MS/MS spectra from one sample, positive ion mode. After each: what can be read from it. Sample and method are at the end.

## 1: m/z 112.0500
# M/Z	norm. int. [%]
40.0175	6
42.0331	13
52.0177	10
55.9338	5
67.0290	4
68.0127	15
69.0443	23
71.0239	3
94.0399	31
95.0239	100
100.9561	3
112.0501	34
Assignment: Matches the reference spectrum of Cytosine. Formula C4H5N3O, ion [M+H]+, structure c1(=O)nccc(N)[nH]1. Observed at 1.4 min.

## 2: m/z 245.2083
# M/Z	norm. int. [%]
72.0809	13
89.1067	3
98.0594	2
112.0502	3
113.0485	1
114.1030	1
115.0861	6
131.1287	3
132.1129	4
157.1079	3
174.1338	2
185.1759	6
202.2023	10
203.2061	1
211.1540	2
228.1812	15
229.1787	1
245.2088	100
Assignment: C10H25N6O+; most likely C10H24N6O as [M+H]+. No structure assigned. Confidence 0.99. Observed at 1.4 min.
Ranked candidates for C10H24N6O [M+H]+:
- N=C(NCCCCN)NCCCCNC(N)=O (in silico): 13%
- something else: 87%

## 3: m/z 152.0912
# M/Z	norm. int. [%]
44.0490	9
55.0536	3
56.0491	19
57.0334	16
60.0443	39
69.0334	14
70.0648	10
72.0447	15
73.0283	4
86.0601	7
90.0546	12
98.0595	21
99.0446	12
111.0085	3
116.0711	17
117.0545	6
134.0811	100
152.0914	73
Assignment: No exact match. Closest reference: Kanosamine, NC(C(O)C=O)C(O)C(O)CO ([M+H]+ 180.0866), shifted by -27.9949 (-CO). Ion C5H14NO4+, neutral C5H13NO4. The scaffold is a hypothesis. Observed at 1.4 min.

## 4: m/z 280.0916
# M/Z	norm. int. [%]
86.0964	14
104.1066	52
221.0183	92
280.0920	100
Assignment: C8H20NO6P, seen as [M+Na]+; assigned to Glycero-3-phosphocholine, C[N+](C)(C)CCOP(=O)([O-])OCC(O)CO. Confidence 0.98. Observed at 1.5 min.
Ranked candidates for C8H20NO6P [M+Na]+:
- Glycero-3-phosphocholine, C[N+](C)(C)CCOP(=O)([O-])OCC(O)CO: 98%
- something else: 2%

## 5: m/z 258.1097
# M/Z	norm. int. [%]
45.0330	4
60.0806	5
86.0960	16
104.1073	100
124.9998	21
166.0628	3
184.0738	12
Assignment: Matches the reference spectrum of Glycero-3-phosphocholine. Formula C8H20NO6P, ion [M+H]+, structure O(CC[N+](C)(C)C)P(=O)([O-])OCC(O)CO. Observed at 1.6 min.

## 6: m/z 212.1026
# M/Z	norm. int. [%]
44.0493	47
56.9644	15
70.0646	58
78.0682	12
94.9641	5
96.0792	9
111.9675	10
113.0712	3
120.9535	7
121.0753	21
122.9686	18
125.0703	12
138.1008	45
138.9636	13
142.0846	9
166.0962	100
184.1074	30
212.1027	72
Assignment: C9H14N3O3+; most likely C9H13N3O3 as [M+H]+. No structure assigned. Likely class: Carboxylic acids and derivatives. Confidence 0.90. Observed at 2.1 min.

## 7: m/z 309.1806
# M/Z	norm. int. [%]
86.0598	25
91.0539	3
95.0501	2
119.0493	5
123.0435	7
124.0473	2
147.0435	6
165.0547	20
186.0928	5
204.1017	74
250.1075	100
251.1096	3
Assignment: C16H25N2O4+; most likely C16H25N2O4 as [M]+. No structure assigned. Likely class: Carboxylic acids and derivatives. Confidence 0.95. Observed at 2.2 min.
Ranked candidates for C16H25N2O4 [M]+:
- C[N+](C)(C)CCCC(=O)NC(Cc1ccc(O)cc1)C(=O)O (in silico): 23%
- something else: 77%

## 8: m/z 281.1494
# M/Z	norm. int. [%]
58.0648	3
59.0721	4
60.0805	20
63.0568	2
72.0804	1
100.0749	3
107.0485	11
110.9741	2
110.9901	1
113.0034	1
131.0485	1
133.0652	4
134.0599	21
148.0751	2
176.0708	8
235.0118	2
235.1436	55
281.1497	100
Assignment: Tentative composition C14H21N2O4+. Likely class: Carboxylic acids and derivatives. Confidence 0.90. Observed at 2.2 min.
Ranked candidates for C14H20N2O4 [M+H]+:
- CCC(C)C(N=Cc1c(CO)cnc(C)c1O)C(=O)O: 17%
- Val-Tyr, CC(C)C(N)C(=O)NC(Cc1ccc(O)cc1)C(=O)O: 3%
- something else: 80%

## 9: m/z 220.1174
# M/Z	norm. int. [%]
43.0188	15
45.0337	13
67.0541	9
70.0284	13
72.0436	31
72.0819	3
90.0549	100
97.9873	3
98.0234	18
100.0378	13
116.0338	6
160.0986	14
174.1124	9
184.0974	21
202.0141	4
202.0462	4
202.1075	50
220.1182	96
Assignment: C9H17NO5, [M+H]+: pantothenic acid or an isomer (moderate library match). CC(C)(CO)C(O)C(=O)NCCC(=O)O. Observed at 2.3 min.

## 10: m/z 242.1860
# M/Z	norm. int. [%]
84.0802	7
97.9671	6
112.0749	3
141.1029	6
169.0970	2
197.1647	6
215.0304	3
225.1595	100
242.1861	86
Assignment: C12H24N3O2+; most likely C12H23N3O2 as [M+H]+. No structure assigned. Confidence 0.71. Observed at 2.4 min.
Ranked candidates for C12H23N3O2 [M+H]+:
- 3-(4-aminobutyl)-6-(2-methylpropyl)piperazine-2,5-dione, CC(C)CC1NC(=O)C(CCCCN)NC1=O: 40%
- 3-(4-aminobutyl)-6-[(2S)-butan-2-yl]piperazine-2,5-dione, CCC(C)C1NC(=O)C(CCCCN)NC1=O (in silico): 10%
- something else: 50%

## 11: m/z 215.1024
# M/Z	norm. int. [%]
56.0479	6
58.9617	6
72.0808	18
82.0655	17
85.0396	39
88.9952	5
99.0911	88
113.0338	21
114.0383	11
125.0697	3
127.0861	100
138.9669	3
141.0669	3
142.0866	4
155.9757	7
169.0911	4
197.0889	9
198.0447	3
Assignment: C9H15N2O4+; most likely C9H14N2O4 as [M+H]+. No structure assigned. Confidence 0.90. Observed at 2.4 min.

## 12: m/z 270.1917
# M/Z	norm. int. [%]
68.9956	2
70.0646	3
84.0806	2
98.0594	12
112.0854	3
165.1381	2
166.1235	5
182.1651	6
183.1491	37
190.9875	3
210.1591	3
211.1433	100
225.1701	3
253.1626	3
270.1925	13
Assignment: C12H24N5O2+; most likely C12H23N5O2 as [M+H]+. No structure assigned. Likely class: Carboxylic acids and derivatives. Confidence 0.96. Observed at 2.5 min.
Ranked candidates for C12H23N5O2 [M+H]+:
- cyclo(L-Leu-Arg), CC(C)CC1NC(=O)C(CCCNC(=N)N)NC1=O: 44%
- CCC(C)C1NC(=O)C(CCCNC(=N)N)NC1=O (in silico): 7%
- something else: 49%

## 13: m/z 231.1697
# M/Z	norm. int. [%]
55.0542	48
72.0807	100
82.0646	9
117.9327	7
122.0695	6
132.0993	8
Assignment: C11H23N2O3+; most likely C11H22N2O3 as [M+H]+. No structure assigned. Likely class: Carboxylic acids and derivatives. Confidence 0.96. Observed at 2.9 min.
Ranked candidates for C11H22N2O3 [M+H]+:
- Valylleucine, CC(C)CC(NC(=O)C(N)C(C)C)C(=O)O: 8%
- ValylIsoleucine, CCC(C)C(NC(=O)C(N)C(C)C)C(=O)O: 5%
- something else: 87%

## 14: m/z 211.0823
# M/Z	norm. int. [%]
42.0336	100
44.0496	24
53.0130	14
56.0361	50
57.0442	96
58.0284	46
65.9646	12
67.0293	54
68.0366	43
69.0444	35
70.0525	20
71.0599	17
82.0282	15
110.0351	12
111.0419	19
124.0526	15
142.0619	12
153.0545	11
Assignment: C8H11N4O3+; most likely C8H10N4O3 as [M+H]+. No structure assigned. Confidence 0.92. Observed at 3.1 min.
Ranked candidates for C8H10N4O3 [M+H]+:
- 1,3,7-trimethyluric acid, Cn1c(=O)c2c(nc(O)n2C)n(C)c1=O: 27%
- 8-methoxy-1,3-dimethyl-7H-purine-2,6-dione, COc1nc2c([nH]1)c(=O)n(C)c(=O)n2C: 8%
- 1,3,9-trimethyluric acid, Cn1c(=O)c2[nH]c(=O)n(C)c2n(C)c1=O: 7%
- 2-methoxy-1,7-dimethyl-9H-purine-6,8-dione, COc1nc2nc(O)n(C)c2c(=O)n1C (in silico): 3%
- something else: 55%

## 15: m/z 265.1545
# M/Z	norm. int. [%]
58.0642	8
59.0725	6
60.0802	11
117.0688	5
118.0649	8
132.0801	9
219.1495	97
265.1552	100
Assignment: Tentative composition C14H21N2O3+. Confidence 0.89. Observed at 3.3 min.
Ranked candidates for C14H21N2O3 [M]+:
- C[N+](C)(C)CC(=O)NC(Cc1ccccc1)C(=O)O (in silico): 22%
- something else: 78%

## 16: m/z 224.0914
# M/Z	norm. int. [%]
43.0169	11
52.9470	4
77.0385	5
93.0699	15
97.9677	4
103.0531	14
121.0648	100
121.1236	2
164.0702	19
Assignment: Ion formula C11H14NO4+; adduct and structure open. Confidence 0.99. Observed at 3.4 min.

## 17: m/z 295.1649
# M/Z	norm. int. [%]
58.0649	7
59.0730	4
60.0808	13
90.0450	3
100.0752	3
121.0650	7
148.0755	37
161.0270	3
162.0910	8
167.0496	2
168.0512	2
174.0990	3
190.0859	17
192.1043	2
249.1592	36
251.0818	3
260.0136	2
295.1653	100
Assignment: Ion formula C15H23N2O4+; adduct and structure open. Confidence 0.98. Observed at 3.6 min.

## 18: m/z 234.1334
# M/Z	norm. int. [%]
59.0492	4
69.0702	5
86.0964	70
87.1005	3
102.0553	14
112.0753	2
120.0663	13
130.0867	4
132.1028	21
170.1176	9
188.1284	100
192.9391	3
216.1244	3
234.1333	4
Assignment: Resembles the [M+H]+ spectrum of 2-(3-carboxypropanoylamino)-3-methylpentanoic acid (CCC(C)C(N=C(O)CCC(=O)O)C(=O)O, m/z 232.1179); the precursor differs by +H2. Ion C10H20NO5+, neutral C10H19NO5. Treat the relationship as a lead only. Observed at 3.6 min.

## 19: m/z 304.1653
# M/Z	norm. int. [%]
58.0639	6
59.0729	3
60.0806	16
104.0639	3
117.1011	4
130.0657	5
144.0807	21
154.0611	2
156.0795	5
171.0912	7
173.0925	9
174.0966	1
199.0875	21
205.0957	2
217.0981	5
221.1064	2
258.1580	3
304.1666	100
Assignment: Ion formula C16H22N3O3+; adduct and structure open. Likely class: Carboxylic acids and derivatives. Confidence 0.99. Observed at 3.7 min.
Ranked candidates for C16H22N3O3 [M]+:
- C[N+](C)(C)CC(=O)NC(Cc1c[nH]c2ccccc12)C(=O)O (in silico): 22%
- something else: 78%

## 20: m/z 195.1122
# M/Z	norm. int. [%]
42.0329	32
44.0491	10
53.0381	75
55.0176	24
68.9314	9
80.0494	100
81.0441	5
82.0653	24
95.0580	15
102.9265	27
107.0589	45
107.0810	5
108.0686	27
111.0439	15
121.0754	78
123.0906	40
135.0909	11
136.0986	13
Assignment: Ion formula C10H15N2O2+; adduct and structure open. Confidence 0.94. Observed at 4.1 min.

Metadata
Species: Aspergillus section Flavi
Acquired on: Agilent Quadrupole Time-of-Flight LC/MS
Study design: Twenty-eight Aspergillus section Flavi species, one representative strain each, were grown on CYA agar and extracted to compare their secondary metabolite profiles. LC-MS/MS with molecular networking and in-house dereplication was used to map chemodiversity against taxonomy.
This injection: medium: Czapek yeast agar (CYA); time: 7 days; extract: isopropanol:ethyl acetate (1:3) with 1% formic acid; material: agar culture plugs
Dataset: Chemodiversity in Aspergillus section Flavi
